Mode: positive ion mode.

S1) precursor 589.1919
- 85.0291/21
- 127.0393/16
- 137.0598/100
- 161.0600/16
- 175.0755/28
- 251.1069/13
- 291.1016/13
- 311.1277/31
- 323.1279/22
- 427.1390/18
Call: The ion is C29H33O13+. Energy setting: 27.5.

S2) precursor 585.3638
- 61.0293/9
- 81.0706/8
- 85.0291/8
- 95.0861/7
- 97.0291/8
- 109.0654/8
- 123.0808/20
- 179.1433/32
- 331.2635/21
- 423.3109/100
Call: The ion is C31H53O10+. Energy setting: 27.5.

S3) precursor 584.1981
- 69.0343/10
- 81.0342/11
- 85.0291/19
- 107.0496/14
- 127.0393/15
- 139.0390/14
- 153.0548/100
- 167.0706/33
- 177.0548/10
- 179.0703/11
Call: Assigned ions: 167.0706 C9H11O3+, 153.0548 C8H9O3+, 139.0390 C7H7O3+, 127.0393 C6H7O3+, 107.0496 C7H7O+, 85.0291 C4H5O2+. Ion C26H34NO14+, likely [M+NH4]+ of C26H30O14; structure open. Energy setting: 27.5.

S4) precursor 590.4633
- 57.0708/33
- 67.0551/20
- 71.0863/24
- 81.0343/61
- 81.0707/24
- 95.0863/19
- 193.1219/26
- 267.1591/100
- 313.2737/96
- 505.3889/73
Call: Fragment formulas: 313.2737 C19H37O3+, 267.1591 C15H23O4+. Ion C32H64NO8+, likely [M+NH4]+ of C32H60O8; structure open. Energy setting: 27.5.

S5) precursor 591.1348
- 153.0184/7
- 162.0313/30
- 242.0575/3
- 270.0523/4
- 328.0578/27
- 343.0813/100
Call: Assigned ions: 343.0813 C18H15O7+, 153.0184 C7H5O4+. Ion C27H27O15+, likely [M+H]+ of C27H26O15; structure open. Energy setting: 27.5.
Possible structures for C27H26O15 [M+H]+ (probability): COc1cc2c(=O)c(-c3cc4c(cc3OC)OCO4)coc2cc1OC1OC(COC(=O)CC(=O)O)C(O)C(O)C1O (in silico): 11%; none of these: 89%

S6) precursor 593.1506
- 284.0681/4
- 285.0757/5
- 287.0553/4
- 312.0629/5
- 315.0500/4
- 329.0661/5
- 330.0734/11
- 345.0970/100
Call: Peaks explained: 345.0970 C18H17O7+, 329.0661 C17H13O7+. Ion C27H29O15+, likely [M+H]+ of C27H28O15; structure open. Energy setting: 27.5.
Possible structures for C27H28O15 [M+H]+ (probability): COc1cc(OC)c(-c2coc3cc(OC4OC(COC(=O)CC(=O)O)C(O)C(O)C4O)cc(O)c3c2=O)cc1OC (in silico): 15%; none of these: 85%

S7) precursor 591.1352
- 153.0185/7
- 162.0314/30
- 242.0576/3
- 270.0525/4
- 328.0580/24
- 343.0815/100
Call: Peaks explained: 343.0815 C18H15O7+, 153.0185 C7H5O4+. Ion C27H27O15+, likely [M+H]+ of C27H26O15; structure open. Energy setting: 27.5.
Possible structures for C27H26O15 [M+H]+ (probability): COc1cc2c(=O)c(-c3cc4c(cc3OC)OCO4)coc2cc1OC1OC(COC(=O)CC(=O)O)C(O)C(O)C1O (in silico): 11%; none of these: 89%

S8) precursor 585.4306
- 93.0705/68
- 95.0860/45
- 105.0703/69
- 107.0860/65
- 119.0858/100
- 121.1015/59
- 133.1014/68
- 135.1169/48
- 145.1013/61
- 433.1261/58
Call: Main product ions: 133.1014 C10H13+, 119.0858 C9H11+, 105.0703 C8H9+. Formula C40H56O3, ion [M+H]+. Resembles Antheraxanthin (CC(C=CC=C(C)C=CC1=C(C)CC(O)CC1(C)C)=CC=CC=C(C)C=CC=C(C)C=CC12OC1(C)CC(O)CC2(C)C) but not peak for peak; possibly an isomer. Energy setting: 27.5.

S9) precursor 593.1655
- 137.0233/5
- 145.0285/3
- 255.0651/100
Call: Fragments: 255.0651 C15H11O4+, 137.0233 C7H5O3+. The ion is C31H29O12+. Energy setting: 27.5.

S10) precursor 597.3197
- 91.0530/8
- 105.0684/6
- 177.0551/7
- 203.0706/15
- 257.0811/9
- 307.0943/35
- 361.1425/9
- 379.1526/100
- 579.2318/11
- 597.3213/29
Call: No annotation. Energy setting: 27.5.

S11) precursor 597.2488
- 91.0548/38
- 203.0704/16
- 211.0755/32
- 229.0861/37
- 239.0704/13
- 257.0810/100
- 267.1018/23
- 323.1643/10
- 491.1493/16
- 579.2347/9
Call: Tentative composition C36H37O8+. Energy setting: 27.5.

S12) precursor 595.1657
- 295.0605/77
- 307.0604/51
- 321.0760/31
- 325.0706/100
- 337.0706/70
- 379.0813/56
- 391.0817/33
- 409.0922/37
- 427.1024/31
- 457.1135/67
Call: Fragment formulas: 325.0706 C18H13O6+, 295.0605 C17H11O5+. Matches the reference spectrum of Vicenin 2. Formula C27H30O15, ion [M+H]+, structure O=c1cc(-c2ccc(O)cc2)oc2c(C3OC(CO)C(O)C(O)C3O)c(O)c(C3OC(CO)C(O)C(O)C3O)c(O)c12. Ambiguous: 5,7-dihydroxy-3-(4-hydroxyphenyl)-6,8-bis[3,4,5-trihydroxy-6-(hydroxymethyl)oxan-2-yl]chromen-4-one (O=c1c(-c2ccc(O)cc2)coc2c(C3OC(CO)C(O)C(O)C3O)c(O)c(C3OC(CO)C(O)C(O)C3O)c(O)c12) fits too. Energy setting: 27.5.

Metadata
Species named by the depositors: Amorpha fruticosa
Mass spectrometer: Q Exactive
Title: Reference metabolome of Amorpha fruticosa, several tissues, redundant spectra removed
